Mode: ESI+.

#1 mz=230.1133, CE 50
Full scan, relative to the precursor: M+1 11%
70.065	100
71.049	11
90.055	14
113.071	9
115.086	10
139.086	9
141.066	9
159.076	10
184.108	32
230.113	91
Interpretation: Composition C9H16N3O4+; not identified further. Likely class: Carboxylic acids and derivatives. (p = 0.99). Observed at 9.3 min.
Assigned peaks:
- 70.065 C4H8N+ (loss of C5H8N2O4)
- 71.049 C4H7O+ (loss of C5H9N3O3)
- 90.055 C3H8NO2+ (loss of C6H8N2O2)
- 113.071 C5H9N2O+ (loss of C4H7NO3)
- 115.086 C5H11N2O+ (loss of C4H5NO3)
- 139.086 C7H11N2O+ (loss of C2H5NO3)
- 141.066 C6H9N2O2+ (loss of C3H7NO2)
- 159.076 C6H11N2O3+ (loss of C3H5NO)
- 184.108 C8H14N3O2+ (loss of CH2O2)
- 230.113 C9H16N3O4+ precursor

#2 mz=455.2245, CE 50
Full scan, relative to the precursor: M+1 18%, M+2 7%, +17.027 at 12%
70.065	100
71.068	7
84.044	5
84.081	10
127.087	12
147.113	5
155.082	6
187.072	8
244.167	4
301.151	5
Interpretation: Likely formula C19H30N6O7 ([M+H]+, ion C19H31N6O7+). Likely class: Polypeptides. (p = 0.99). Observed at 9.3 min.
Candidates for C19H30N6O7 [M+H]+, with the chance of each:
- NC(=O)CCC(NC(=O)C1CCCN1C(=O)CNC(=O)C1CCCN1)C(=O)NCC(=O)O, p=0.12
- NCC(=O)N1CCCC1C(=O)N1CCCC1C(=O)NC(CCC(N)=O)C(=O)NCC(=O)O (in silico), p=0.09
- something else, p=0.79
Assigned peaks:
- 70.065 C4H8N+
- 84.044 C4H6NO+
- 84.081 C5H10N+
- 127.087 C6H11N2O+
- 147.113 C6H15N2O2+
- 155.082 C7H11N2O2+
- 301.151 C12H21N4O5+ (loss of C7H10N2O2)

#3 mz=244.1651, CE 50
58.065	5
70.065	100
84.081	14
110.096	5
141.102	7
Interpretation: Composition C11H22N3O3+; not identified further. Likely class: Carboxylic acids and derivatives. May be an in-source fragment. (p = 1.00). Observed at 9.6 min.
Assigned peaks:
- 58.065 C3H8N+ (loss of C8H14N2O3)
- 70.065 C4H8N+ (loss of C7H14N2O3)
- 84.081 C5H10N+ (loss of C6H12N2O3)
- 110.096 C7H12N+ (loss of C4H10N2O3)
- 141.102 C7H13N2O+ (loss of C4H9NO2)

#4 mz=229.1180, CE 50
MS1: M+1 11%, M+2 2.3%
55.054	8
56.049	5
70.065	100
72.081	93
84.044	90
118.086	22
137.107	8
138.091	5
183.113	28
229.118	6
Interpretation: Composition C10H17N2O4+; not identified further. Likely class: Carboxylic acids and derivatives. (p = 1.00). Observed at 9.4 min.
Candidates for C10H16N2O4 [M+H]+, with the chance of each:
- Pyroglutamylvaline, CC(C)C(NC(=O)C1CCC(=O)N1)C(=O)O, p=0.29
- 3-(3,6-dioxo-5-propan-2-ylpiperazin-2-yl)propanoic acid, CC(C)C1NC(=O)C(CCC(=O)O)NC1=O, p=0.07
- something else, p=0.64
Assigned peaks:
- 55.054 C4H7+ (loss of C6H10N2O4)
- 56.049 C3H6N+ (loss of C7H11NO4)
- 70.065 C4H8N+ (loss of C6H9NO4)
- 72.081 C4H10N+ (loss of C6H7NO4)
- 84.044 C4H6NO+ (loss of C6H11NO3)
- 118.086 C5H12NO2+ (loss of C5H5NO2)
- 137.107 C8H13N2+ (loss of C2H4O4)
- 138.091 C8H12NO+ (loss of C2H5NO3)
- 183.113 C9H15N2O2+ (loss of CH2O2)
- 229.118 C10H17N2O4+ precursor

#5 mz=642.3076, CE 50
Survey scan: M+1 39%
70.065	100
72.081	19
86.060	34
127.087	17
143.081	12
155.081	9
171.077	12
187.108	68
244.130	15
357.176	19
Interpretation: Likely formula C27H43N7O11 ([M+H]+, ion C27H44N7O11+). (p = 0.91). Observed at 9.6 min.
Assigned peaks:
- 70.065 C4H8N+
- 72.081 C4H10N+
- 86.060 C4H8NO+
- 127.087 C6H11N2O+
- 143.081 C6H11N2O2+
- 155.081 C7H11N2O2+
- 171.077 C7H11N2O3+
- 187.108 C8H15N2O3+

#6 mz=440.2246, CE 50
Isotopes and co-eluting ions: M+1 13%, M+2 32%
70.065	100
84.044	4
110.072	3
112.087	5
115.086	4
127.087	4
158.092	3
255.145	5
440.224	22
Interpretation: Likely formula C18H29N7O6 ([M+H]+, ion C18H30N7O6+). Likely class: Polypeptides. (p = 0.94). Observed at 9.6 min.
Candidates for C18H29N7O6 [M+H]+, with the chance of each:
- N=C(N)NCCCC(NC(=O)C1CCCN1C(=O)CNC(=O)C1CCC(=O)N1)C(=O)O (in silico), p=0.16
- something else, p=0.84
Assigned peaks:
- 70.065 C4H8N+
- 84.044 C4H6NO+
- 112.087 C5H10N3+
- 115.086 C5H11N2O+
- 255.145 C11H19N4O3+ (loss of C7H11N3O3)
- 440.224 C18H30N7O6+ precursor

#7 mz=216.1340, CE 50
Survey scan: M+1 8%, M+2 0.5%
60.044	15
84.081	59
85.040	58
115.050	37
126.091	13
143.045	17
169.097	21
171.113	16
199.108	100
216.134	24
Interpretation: Composition C9H18N3O3+; not identified further. Likely class: Carboxylic acids and derivatives. (p = 0.99). Observed at 9.4 min.
Assigned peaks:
- 60.044 C2H6NO+ (loss of C7H12N2O2)
- 84.081 C5H10N+ (loss of C4H8N2O3)
- 85.040 C3H5N2O+ (loss of C6H13NO2)
- 115.050 C4H7N2O2+ (loss of C5H11NO)
- 126.091 C7H12NO+ (loss of C2H6N2O2)
- 143.045 C5H7N2O3+ (loss of C4H11N)
- 169.097 C8H13N2O2+ (loss of CH5NO)
- 171.113 C8H15N2O2+ (loss of CH3NO)
- 199.108 C9H15N2O3+ (loss of NH3)
- 216.134 C9H18N3O3+ precursor

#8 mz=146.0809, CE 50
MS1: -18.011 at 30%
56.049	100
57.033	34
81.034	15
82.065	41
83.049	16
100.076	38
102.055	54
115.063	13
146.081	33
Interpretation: Likely formula C6H11NO3 ([M+H]+, ion C6H12NO3+). (p = 0.84). Observed at 9.2 min.
Assigned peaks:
- 56.049 C3H6N+ (loss of C3H6O3)
- 57.033 C3H5O+ (loss of C3H7NO2)
- 81.034 C5H5O+ (loss of CH7NO2)
- 82.065 C5H8N+ (loss of CH2O2 + H2O)
- 83.049 C5H7O+ (loss of CH5NO2)
- 100.076 C5H10NO+ (loss of CH2O2)
- 102.055 C4H8NO2+ (loss of C2H4O)
- 146.081 C6H12NO3+ precursor

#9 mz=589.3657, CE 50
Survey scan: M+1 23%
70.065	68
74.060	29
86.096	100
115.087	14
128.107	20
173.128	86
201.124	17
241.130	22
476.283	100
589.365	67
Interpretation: Likely formula C25H48N8O8 ([M+H]+, ion C25H49N8O8+). Likely class: Carboxylic acids and derivatives. (p = 0.98). Observed at 9.3 min.
Assigned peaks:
- 70.065 C4H8N+
- 74.060 C3H8NO+
- 86.096 C5H12N+
- 115.087 C5H11N2O+
- 128.107 C7H14NO+
- 173.128 C8H17N2O2+
- 201.124 C9H17N2O3+
- 241.130 C10H17N4O3+
- 476.283 C19H38N7O7+ (loss of C6H11NO)
- 589.365 C25H49N8O8+ precursor

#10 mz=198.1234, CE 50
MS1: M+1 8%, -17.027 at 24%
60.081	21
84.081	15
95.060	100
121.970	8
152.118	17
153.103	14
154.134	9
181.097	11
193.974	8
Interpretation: Composition C9H16N3O2+; not identified further. Likely class: Carboxylic acids and derivatives. (p = 1.00). Observed at 9.5 min.
Candidates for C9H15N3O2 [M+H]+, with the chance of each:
- Hercynine, C[N+](C)(C)C(Cc1cnc[nH]1)C(=O)[O-], p=0.46
- 3-(1H-imidazol-5-yl)-2-(propylamino)propanoic acid, CCCNC(Cc1cnc[nH]1)C(=O)O, p=0.03
- something else, p=0.51
Assigned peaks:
- 60.081 C3H10N+ (loss of C6H6N2O2)
- 84.081 C5H10N+ (loss of C4H6N2O2)
- 95.060 C5H7N2+ (loss of C4H9NO2)
- 152.118 C8H14N3+ (loss of CH2O2)
- 153.103 C8H13N2O+ (loss of CH3NO)
- 154.134 C8H16N3+ (loss of CO2)
- 181.097 C9H13N2O2+ (loss of NH3)

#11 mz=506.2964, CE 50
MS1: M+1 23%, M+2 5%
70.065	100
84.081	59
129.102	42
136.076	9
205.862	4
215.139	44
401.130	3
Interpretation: Likely formula C25H39N5O6 ([M+H]+, ion C25H40N5O6+). Likely class: Polypeptides. (p = 0.98). Observed at 9.6 min.
Candidates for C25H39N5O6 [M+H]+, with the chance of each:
- CC(C)C(NC(=O)C1CCCN1C(=O)C(Cc1ccc(O)cc1)NC(=O)C(N)CCCCN)C(=O)O (in silico), p=0.10
- CC(C)C(NC(=O)C1CCCN1C(=O)C(CCCCN)NC(=O)C(N)Cc1ccc(O)cc1)C(=O)O (in silico), p=0.06
- something else, p=0.84
Assigned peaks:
- 70.065 C4H8N+
- 84.081 C5H10N+
- 129.102 C6H13N2O+
- 136.076 C8H10NO+
- 215.139 C10H19N2O3+

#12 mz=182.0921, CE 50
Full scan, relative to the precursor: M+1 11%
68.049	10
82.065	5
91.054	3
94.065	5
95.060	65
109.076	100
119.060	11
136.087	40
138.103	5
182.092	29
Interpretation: Level 3: related to the [M+H]+ ion of histidine, NC(Cc1cnc[nH]1)C(=O)O, with +C2H2 (+26.0157 Da). That gives C8H11N3O2 ([M+H]+). Treat the relationship as a lead only. Observed at 9.4 min.
Assigned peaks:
- 68.049 C4H6N+ (loss of C4H6N2O2)
- 82.065 C5H8N+ (loss of C3H4N2O2)
- 94.065 C6H8N+ (loss of C2H4N2O2)
- 95.060 C5H7N2+ (loss of C3H5NO2)
- 109.076 C6H9N2+ (loss of C2H3NO2)
- 119.060 C7H7N2+ (loss of CH5NO2)
- 136.087 C7H10N3+ (loss of CH2O2)
- 182.092 C8H12N3O2+ precursor

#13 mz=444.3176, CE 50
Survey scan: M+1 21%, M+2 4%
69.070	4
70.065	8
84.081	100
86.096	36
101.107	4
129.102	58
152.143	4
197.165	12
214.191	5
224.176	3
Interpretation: Likely formula C21H41N5O5 ([M+H]+, ion C21H42N5O5+). (p = 0.95). Observed at 9.4 min.
Assigned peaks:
- 70.065 C4H8N+
- 84.081 C5H10N+
- 86.096 C5H12N+
- 101.107 C5H13N2+
- 129.102 C6H13N2O+
- 197.165 C11H21N2O+
- 214.191 C11H24N3O+

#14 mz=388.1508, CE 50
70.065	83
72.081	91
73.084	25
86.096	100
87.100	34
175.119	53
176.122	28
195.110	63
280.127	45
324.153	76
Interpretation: Likely formula C14H27N3O6S ([M+Na]+, ion C14H27N3NaO6S+). (p = 0.92). Observed at 9.3 min.
Assigned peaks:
- 70.065 C4H8N+
- 72.081 C4H10N+
- 86.096 C5H12N+
- 176.122 C7H18N3S+
- 195.110 C8H16N2NaO2+ (loss of C6H11NO4S)
- 280.127 C11H19N3NaO4+ (loss of C3H8O2S)
- 324.153 C13H23N3NaO5+ (loss of CH4OS)

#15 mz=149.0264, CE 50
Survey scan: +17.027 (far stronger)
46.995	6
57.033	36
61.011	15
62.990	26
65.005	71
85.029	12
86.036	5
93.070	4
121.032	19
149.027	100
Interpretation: Composition C5H9O3S+; not identified further. (p = 0.99). Observed at 9.4 min.
Assigned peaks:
- 46.995 CH3S+ (loss of C4H6O3)
- 57.033 C3H5O+ (loss of C2H4O2S)
- 61.011 C2H5S+ (loss of C3H4O3)
- 62.990 CH3OS+ (loss of C4H6O2)
- 65.005 CH5OS+ (loss of C4H4O2)
- 85.029 C4H5O2+ (loss of CH4OS)
- 121.032 C4H9O2S+ (loss of CO)
- 149.027 C5H9O3S+ precursor

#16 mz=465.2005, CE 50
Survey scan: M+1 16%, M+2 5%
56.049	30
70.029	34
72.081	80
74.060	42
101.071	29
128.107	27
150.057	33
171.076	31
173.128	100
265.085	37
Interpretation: Likely formula C18H32N4O8S ([M+H]+, ion C18H33N4O8S+). Likely class: Carboxylic acids and derivatives. (p = 1.00). Observed at 9.5 min.
Candidates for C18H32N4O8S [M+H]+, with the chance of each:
- CSCCC(NC(=O)C(CC(=O)O)NC(=O)C(NC(=O)C(N)C(C)O)C(C)C)C(=O)O (in silico), p=0.06
- CSCCC(NC(=O)CC(NC(=O)C(NC(=O)C(N)C(C)O)C(C)C)C(=O)O)C(=O)O (in silico), p=0.05
- something else, p=0.89
Assigned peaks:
- 56.049 C3H6N+
- 70.029 C3H4NO+
- 72.081 C4H10N+
- 74.060 C3H8NO+
- 101.071 C4H9N2O+
- 128.107 C7H14NO+
- 150.057 C5H12NO2S+
- 171.076 C7H11N2O3+
- 173.128 C8H17N2O2+
- 265.085 C9H17N2O5S+

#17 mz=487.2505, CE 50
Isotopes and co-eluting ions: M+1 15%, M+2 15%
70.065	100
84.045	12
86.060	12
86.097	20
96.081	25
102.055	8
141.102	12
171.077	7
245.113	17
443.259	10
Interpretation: Likely formula C10H17N3O4 ([2M+H]+, ion C20H35N6O8+). Another ion of the same compound would help confirm this. (p = 0.90). Observed at 9.4 min.
Assigned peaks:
- 70.065 C4H8N+
- 84.045 C4H6NO+
- 86.060 C4H8NO+
- 86.097 C5H12N+
- 96.081 C6H10N+
- 102.055 C4H8NO2+
- 141.102 C7H13N2O+
- 171.077 C7H11N2O3+
- 443.259 C19H35N6O6+ (loss of CO2)

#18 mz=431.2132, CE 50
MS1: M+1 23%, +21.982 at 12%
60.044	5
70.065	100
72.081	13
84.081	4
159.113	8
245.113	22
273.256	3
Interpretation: Likely formula C18H30N4O8 ([M+H]+, ion C18H31N4O8+). (p = 1.00). Observed at 9.6 min.
Candidates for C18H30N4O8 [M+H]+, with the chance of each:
- CC(C)C(NC(=O)C(N)CO)C(=O)N1CCCC1C(=O)NC(CCC(=O)O)C(=O)O (in silico), p=0.15
- something else, p=0.85
Assigned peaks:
- 60.044 C2H6NO+
- 70.065 C4H8N+
- 72.081 C4H10N+
- 159.113 C7H15N2O2+
- 245.113 C10H17N2O5+ (loss of C8H14N2O3)

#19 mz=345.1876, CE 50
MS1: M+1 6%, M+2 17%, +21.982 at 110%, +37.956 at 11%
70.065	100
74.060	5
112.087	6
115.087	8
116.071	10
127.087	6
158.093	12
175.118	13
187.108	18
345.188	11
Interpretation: Likely formula C13H24N6O5 ([M+H]+, ion C13H25N6O5+). (p = 0.96). Observed at 9.3 min.
Assigned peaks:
- 70.065 C4H8N+
- 74.060 C3H8NO+
- 112.087 C5H10N3+
- 115.087 C5H11N2O+
- 116.071 C5H10NO2+
- 127.087 C6H11N2O+
- 158.093 C6H12N3O2+ (loss of C7H13N3O3)
- 187.108 C8H15N2O3+ (loss of C5H10N4O2)
- 345.188 C13H25N6O5+ precursor

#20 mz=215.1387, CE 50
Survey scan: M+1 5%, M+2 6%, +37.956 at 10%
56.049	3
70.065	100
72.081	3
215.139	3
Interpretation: Composition C10H19N2O3+; not identified further. Likely class: Carboxylic acids and derivatives. (p = 1.00). Observed at 9.6 min.
Assigned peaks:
- 70.065 C4H8N+ (loss of C6H11NO3)
- 215.139 C10H19N2O3+ precursor

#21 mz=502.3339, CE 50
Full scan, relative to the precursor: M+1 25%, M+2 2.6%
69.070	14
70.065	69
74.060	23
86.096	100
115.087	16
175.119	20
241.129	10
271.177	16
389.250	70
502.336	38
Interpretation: Likely formula C22H43N7O6 ([M+H]+, ion C22H44N7O6+). (p = 0.99). Observed at 9.3 min.
Assigned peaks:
- 69.070 C5H9+
- 70.065 C4H8N+
- 74.060 C3H8NO+
- 86.096 C5H12N+
- 115.087 C5H11N2O+
- 175.119 C6H15N4O2+
- 241.129 C10H17N4O3+
- 389.250 C16H33N6O5+ (loss of C6H11NO)
- 502.336 C22H44N7O6+ precursor

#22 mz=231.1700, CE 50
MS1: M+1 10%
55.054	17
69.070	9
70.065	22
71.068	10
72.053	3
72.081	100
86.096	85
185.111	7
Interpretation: Likely formula C11H22N2O3 ([M+H]+, ion C11H23N2O3+). Likely class: Carboxylic acids and derivatives. (p = 0.98). Observed at 9.3 min.
Assigned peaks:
- 55.054 C4H7+ (loss of C7H16N2O3)
- 69.070 C5H9+ (loss of C6H14N2O3)
- 70.065 C4H8N+ (loss of C7H15NO3)
- 72.081 C4H10N+ (loss of C7H13NO3)
- 86.096 C5H12N+ (loss of C6H11NO3)

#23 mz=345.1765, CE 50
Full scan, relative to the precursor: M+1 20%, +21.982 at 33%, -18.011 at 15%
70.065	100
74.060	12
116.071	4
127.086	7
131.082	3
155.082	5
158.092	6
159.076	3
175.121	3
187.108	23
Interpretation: Likely formula C14H24N4O6 ([M+H]+, ion C14H25N4O6+). Likely class: Polypeptides. (p = 1.00). Observed at 9.2 min.
Candidates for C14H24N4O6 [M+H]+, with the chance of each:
- CC(NC(=O)C1CCCN1C(=O)CNC(=O)C(N)C(C)O)C(=O)O (in silico), p=0.18
- something else, p=0.82
Assigned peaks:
- 70.065 C4H8N+
- 74.060 C3H8NO+
- 116.071 C5H10NO2+
- 127.086 C6H11N2O+
- 155.082 C7H11N2O2+ (loss of C7H14N2O4)
- 158.092 C6H12N3O2+ (loss of C8H13NO4)
- 187.108 C8H15N2O3+ (loss of C6H10N2O3)

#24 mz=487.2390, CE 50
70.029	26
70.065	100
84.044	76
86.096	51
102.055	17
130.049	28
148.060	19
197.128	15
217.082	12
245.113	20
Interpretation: Composition C21H35N4O9+; not identified further. Likely class: Polypeptides. (p = 1.00). Observed at 9.5 min.
Assigned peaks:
- 70.029 C3H4NO+
- 70.065 C4H8N+
- 84.044 C4H6NO+
- 86.096 C5H12N+
- 102.055 C4H8NO2+
- 130.049 C5H8NO3+
- 148.060 C5H10NO4+
- 197.128 C10H17N2O2+
- 217.082 C8H13N2O5+
- 245.113 C10H17N2O5+

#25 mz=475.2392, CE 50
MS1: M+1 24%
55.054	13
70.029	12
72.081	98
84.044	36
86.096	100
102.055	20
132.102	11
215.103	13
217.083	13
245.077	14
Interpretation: Likely formula C20H34N4O9 ([M+H]+, ion C20H35N4O9+). Likely class: Polypeptides. (p = 1.00). Observed at 9.3 min.
Assigned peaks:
- 55.054 C4H7+
- 70.029 C3H4NO+
- 72.081 C4H10N+
- 84.044 C4H6NO+
- 86.096 C5H12N+
- 102.055 C4H8NO2+
- 132.102 C6H14NO2+
- 215.103 C9H15N2O4+
- 245.077 C9H13N2O6+

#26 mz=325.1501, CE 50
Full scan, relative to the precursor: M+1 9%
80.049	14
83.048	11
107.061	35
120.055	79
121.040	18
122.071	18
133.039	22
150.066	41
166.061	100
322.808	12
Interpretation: Composition C14H21N4O5+; not identified further. (p = 0.97). Observed at 9.4 min.
Assigned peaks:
- 80.049 C5H6N+
- 83.048 C5H7O+
- 107.061 C6H7N2+
- 120.055 C6H6N3+
- 121.040 C6H5N2O+
- 122.071 C6H8N3+
- 133.039 C7H5N2O+ (loss of C7H16N2O4)
- 150.066 C7H8N3O+ (loss of C7H13NO4)
- 166.061 C7H8N3O2+ (loss of C7H13NO3)

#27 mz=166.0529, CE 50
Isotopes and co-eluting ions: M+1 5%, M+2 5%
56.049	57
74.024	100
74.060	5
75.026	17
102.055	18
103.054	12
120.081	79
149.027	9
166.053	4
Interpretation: Composition C5H12NO3S+; not identified further. Likely class: Carboxylic acids and derivatives. (p = 1.00). Observed at 9.5 min.
Assigned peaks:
- 56.049 C3H6N+ (loss of C2H6O3S)
- 74.024 C2H4NO2+ (loss of C3H8OS)
- 74.060 C3H8NO+ (loss of C2H4O2S)
- 102.055 C4H8NO2+ (loss of CH4OS)
- 149.027 C5H9O3S+ (loss of NH3)
- 166.053 C5H12NO3S+ precursor

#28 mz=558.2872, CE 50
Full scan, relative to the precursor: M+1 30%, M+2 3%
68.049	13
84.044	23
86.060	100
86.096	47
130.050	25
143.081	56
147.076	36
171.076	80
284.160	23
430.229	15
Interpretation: Likely formula C23H39N7O9 ([M+H]+, ion C23H40N7O9+). (p = 0.99). Observed at 9.6 min.
Assigned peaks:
- 68.049 C4H6N+
- 84.044 C4H6NO+
- 86.060 C4H8NO+
- 86.096 C5H12N+
- 130.050 C5H8NO3+
- 143.081 C6H11N2O2+
- 147.076 C5H11N2O3+
- 171.076 C7H11N2O3+
- 284.160 C13H22N3O4+
- 430.229 C18H32N5O7+ (loss of C5H8N2O2)

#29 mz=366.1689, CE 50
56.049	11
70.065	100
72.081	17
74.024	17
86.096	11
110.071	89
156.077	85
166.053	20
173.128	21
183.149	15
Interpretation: Likely formula C14H27N3O6S ([M+H]+, ion C14H28N3O6S+). Likely class: Polypeptides. (p = 0.98). Observed at 9.4 min.
Candidates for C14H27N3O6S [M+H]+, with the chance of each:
- CC(C)C(NC(=O)C(N)C(C)O)C(=O)NC(CCS(C)=O)C(=O)O (in silico), p=0.18
- something else, p=0.82
Assigned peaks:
- 56.049 C3H6N+
- 70.065 C4H8N+
- 72.081 C4H10N+
- 74.024 C2H4NO2+
- 86.096 C5H12N+
- 110.071 C5H8N3+
- 156.077 C6H10N3O2+
- 166.053 C5H12NO3S+
- 173.128 C8H17N2O2+ (loss of C6H11NO4S)
- 183.149 C10H19N2O+ (loss of C4H9NO5S)

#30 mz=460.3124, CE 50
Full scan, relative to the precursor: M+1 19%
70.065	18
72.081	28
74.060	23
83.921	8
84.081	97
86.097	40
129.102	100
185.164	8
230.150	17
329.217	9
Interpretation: Likely formula C21H41N5O6 ([M+H]+, ion C21H42N5O6+). Likely class: Polypeptides. (p = 0.99). Observed at 9.3 min.
Assigned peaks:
- 70.065 C4H8N+
- 72.081 C4H10N+
- 74.060 C3H8NO+
- 84.081 C5H10N+
- 86.097 C5H12N+
- 129.102 C6H13N2O+
- 185.164 C10H21N2O+
- 230.150 C10H20N3O3+
- 329.217 C15H29N4O4+ (loss of C6H13NO2)

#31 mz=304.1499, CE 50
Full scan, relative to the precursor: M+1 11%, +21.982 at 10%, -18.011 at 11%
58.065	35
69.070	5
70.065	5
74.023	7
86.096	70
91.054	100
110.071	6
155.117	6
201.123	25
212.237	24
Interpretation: Likely formula C12H21N3O6 ([M+H]+, ion C12H22N3O6+). (p = 0.96). Observed at 9.5 min.
Assigned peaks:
- 58.065 C3H8N+
- 69.070 C5H9+
- 70.065 C4H8N+
- 74.023 C2H4NO2+
- 86.096 C5H12N+
- 91.054 C7H7+
- 110.071 C5H8N3+ (loss of C7H14O6)
- 155.117 C8H15N2O+ (loss of C4H7NO5)
- 201.123 C9H17N2O3+ (loss of C3H5NO3)

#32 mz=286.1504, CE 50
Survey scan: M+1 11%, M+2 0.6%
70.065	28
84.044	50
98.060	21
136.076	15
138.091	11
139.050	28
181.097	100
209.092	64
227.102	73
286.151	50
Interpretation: Likely formula C11H19N5O4 ([M+H]+, ion C11H20N5O4+). Likely class: Carboxylic acids and derivatives. (p = 0.99). Observed at 9.5 min.
Candidates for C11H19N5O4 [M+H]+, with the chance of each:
- cyclo(L-arginyl-glutamyl), N=C(N)NCCCC1NC(=O)C(CCC(=O)O)NC1=O, p=0.48
- something else, p=0.52
Assigned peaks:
- 70.065 C4H8N+
- 84.044 C4H6NO+
- 98.060 C5H8NO+ (loss of C6H12N4O3)
- 136.076 C8H10NO+ (loss of C3H10N4O3)
- 138.091 C8H12NO+ (loss of C3H8N4O3)
- 139.050 C6H7N2O2+ (loss of C5H13N3O2)
- 181.097 C9H13N2O2+ (loss of C2H7N3O2)
- 209.092 C10H13N2O3+ (loss of CH7N3O)
- 227.102 C10H15N2O4+ (loss of CH5N3)
- 286.151 C11H20N5O4+ precursor

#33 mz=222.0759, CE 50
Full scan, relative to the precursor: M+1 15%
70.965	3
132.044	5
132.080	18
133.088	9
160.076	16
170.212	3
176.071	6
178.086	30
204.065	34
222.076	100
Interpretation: Likely formula C11H11NO4 ([M+H]+, ion C11H12NO4+). (p = 0.99). Observed at 9.6 min.
Candidates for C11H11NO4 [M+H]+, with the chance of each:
- 3,4-dihydro-2H-quinoline-1,6-dicarboxylic acid, O=C(O)c1ccc2c(c1)CCCN2C(=O)O, p=0.08
- 4-(5-methyl-2-oxo-1,3-oxazolidin-3-yl)benzoic acid, CC1CN(c2ccc(C(=O)O)cc2)C(=O)O1, p=0.03
- something else, p=0.89
Assigned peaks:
- 132.044 C8H6NO+ (loss of C3H6O3)
- 132.080 C9H10N+ (loss of C2H2O4)
- 133.088 C9H11N+•
- 160.076 C10H10NO+ (loss of CH2O3)
- 176.071 C10H10NO2+ (loss of CH2O2)
- 178.086 C10H12NO2+ (loss of CO2)
- 204.065 C11H10NO3+ (loss of H2O)
- 222.076 C11H12NO4+ precursor

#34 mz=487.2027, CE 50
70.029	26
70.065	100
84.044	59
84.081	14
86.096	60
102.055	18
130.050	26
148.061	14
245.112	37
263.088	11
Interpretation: Likely formula C20H30N4O10 ([M+H]+, ion C20H31N4O10+). (p = 0.95). Observed at 9.5 min.
Candidates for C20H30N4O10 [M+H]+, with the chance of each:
- CCC(C)C(NC(=O)C1CCC(=O)N1)C(=O)NC(CC(=O)O)C(=O)NC(CCC(=O)O)C(=O)O (in silico), p=0.07
- CC(C)CC(NC(=O)C1CCC(=O)N1)C(=O)NC(CC(=O)O)C(=O)NC(CCC(=O)O)C(=O)O (in silico), p=0.05
- something else, p=0.88
Assigned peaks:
- 70.029 C3H4NO+
- 70.065 C4H8N+
- 84.044 C4H6NO+
- 84.081 C5H10N+
- 86.096 C5H12N+
- 102.055 C4H8NO2+
- 130.050 C5H8NO3+
- 148.061 C5H10NO4+
- 245.112 C10H17N2O5+
- 263.088 C9H15N2O7+

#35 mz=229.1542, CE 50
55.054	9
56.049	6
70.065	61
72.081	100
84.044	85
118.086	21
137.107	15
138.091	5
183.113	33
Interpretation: Composition C11H21N2O3+; not identified further. Likely class: Carboxylic acids and derivatives. May be an in-source fragment. (p = 0.99). Observed at 9.5 min.
Assigned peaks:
- 55.054 C4H7+ (loss of C7H14N2O3)
- 56.049 C3H6N+ (loss of C8H15NO3)
- 70.065 C4H8N+ (loss of C7H13NO3)
- 72.081 C4H10N+ (loss of C7H11NO3)
- 84.044 C4H6NO+ (loss of C7H15NO2)
- 118.086 C5H12NO2+ (loss of C6H9NO)
- 137.107 C8H13N2+ (loss of C3H8O3)
- 138.091 C8H12NO+ (loss of C3H9NO2)
- 183.113 C9H15N2O2+ (loss of C2H6O)

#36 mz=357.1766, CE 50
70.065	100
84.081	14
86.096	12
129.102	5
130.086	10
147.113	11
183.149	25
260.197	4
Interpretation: Likely formula C15H24N4O6 ([M+H]+, ion C15H25N4O6+). (p = 0.96). Observed at 9.5 min.
Candidates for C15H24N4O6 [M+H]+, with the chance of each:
- CC(NC(=O)C1CCCN1C(=O)CNC(=O)C1CC(O)CN1)C(=O)O (in silico), p=0.18
- something else, p=0.82
Assigned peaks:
- 70.065 C4H8N+
- 84.081 C5H10N+
- 86.096 C5H12N+
- 129.102 C6H13N2O+
- 130.086 C6H12NO2+
- 147.113 C6H15N2O2+
- 183.149 C10H19N2O+ (loss of C5H6N2O5)

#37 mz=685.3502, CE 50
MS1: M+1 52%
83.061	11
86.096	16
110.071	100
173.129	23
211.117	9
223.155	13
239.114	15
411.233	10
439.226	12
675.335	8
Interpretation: Likely formula C29H48N8O11 ([M+H]+, ion C29H49N8O11+). Likely class: Peptidomimetics. (p = 0.91). Observed at 9.4 min.
Assigned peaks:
- 83.061 C4H7N2+
- 86.096 C5H12N+
- 110.071 C5H8N3+
- 173.129 C8H17N2O2+
- 211.117 C8H19O6+
- 239.114 C10H15N4O3+
- 411.233 C17H35N2O9+
- 439.226 C14H31N8O8+

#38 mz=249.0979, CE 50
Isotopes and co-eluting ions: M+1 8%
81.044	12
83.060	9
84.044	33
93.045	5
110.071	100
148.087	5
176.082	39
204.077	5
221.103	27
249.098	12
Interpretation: Composition C11H13N4O3+; not identified further. Likely class: Carboxylic acids and derivatives. May be an in-source fragment. (p = 1.00). Observed at 9.4 min.
Assigned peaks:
- 81.044 C4H5N2+ (loss of C7H8N2O3)
- 83.060 C4H7N2+ (loss of C7H6N2O3)
- 84.044 C4H6NO+ (loss of C7H7N3O2)
- 93.045 C5H5N2+ (loss of C6H8N2O3)
- 110.071 C5H8N3+ (loss of C6H5NO3)
- 148.087 C8H10N3+ (loss of C3H3NO3)
- 176.082 C9H10N3O+ (loss of C2H3NO2)
- 204.077 C10H10N3O2+ (loss of CH3NO)
- 221.103 C10H13N4O2+ (loss of CO)
- 249.098 C11H13N4O3+ precursor

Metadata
Organism or sample type: Escherichia coli
Instrument: Thermo Orbitrap Exploris 240
Run details: material: culture supernatant; dose: 4x MIC; time: 2 h; strain: clinical isolate
Title: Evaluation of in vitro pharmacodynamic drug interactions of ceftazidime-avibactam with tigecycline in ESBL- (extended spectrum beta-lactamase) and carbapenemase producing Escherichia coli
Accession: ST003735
